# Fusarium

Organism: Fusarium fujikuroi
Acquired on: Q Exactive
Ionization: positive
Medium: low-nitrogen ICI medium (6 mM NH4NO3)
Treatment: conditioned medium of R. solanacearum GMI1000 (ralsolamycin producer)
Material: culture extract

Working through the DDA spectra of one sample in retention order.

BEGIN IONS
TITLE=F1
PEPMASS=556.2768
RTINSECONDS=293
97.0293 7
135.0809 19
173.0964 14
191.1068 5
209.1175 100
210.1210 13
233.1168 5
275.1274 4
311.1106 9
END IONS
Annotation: Unknown.

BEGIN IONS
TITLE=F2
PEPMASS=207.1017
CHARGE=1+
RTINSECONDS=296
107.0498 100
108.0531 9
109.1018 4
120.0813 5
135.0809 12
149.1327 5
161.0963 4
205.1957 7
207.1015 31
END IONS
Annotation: Composition C12H15O3+; not identified further.
Fragment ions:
107.0498 = C7H7O+
109.1018 = C8H13+
161.0963 = C11H13O+
207.1015 = C12H15O3+ (precursor)

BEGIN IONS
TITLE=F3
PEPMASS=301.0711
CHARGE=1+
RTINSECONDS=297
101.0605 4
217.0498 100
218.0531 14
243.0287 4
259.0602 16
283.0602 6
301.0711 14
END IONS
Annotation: Ion formula probably C16H13O6+.
Fragment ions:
217.0498 = C12H9O4+
243.0287 = C13H7O5+
259.0602 = C14H11O5+
283.0602 = C16H11O5+
301.0711 = C16H13O6+ (precursor)

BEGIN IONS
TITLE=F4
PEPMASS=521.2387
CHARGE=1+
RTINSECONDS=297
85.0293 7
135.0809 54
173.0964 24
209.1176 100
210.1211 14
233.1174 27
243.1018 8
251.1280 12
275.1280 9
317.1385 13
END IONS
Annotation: Likely formula C27H36O10 ([M+H]+, ion C27H37O10+). Class: Benzene and substituted derivatives.
Fragment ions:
85.0293 = C4H5O2+
173.0964 = C12H13O+
209.1176 = C12H17O3+
233.1174 = C14H17O3+
243.1018 = C15H15O3+
251.1280 = C14H19O4+
275.1280 = C16H19O4+
317.1385 = C18H21O5+

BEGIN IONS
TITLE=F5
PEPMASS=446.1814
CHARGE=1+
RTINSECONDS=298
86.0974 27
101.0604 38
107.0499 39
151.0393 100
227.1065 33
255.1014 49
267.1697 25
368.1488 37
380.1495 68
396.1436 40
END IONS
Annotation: Ion formula probably C23H28NO8+.
Fragment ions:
86.0974 = C5H12N+
101.0604 = C5H9O2+
107.0499 = C7H7O+
151.0393 = C8H7O3+
227.1065 = C15H15O2+
255.1014 = C16H15O3+
368.1488 = C21H22NO5+
380.1495 = C22H22NO5+
396.1436 = C22H22NO6+
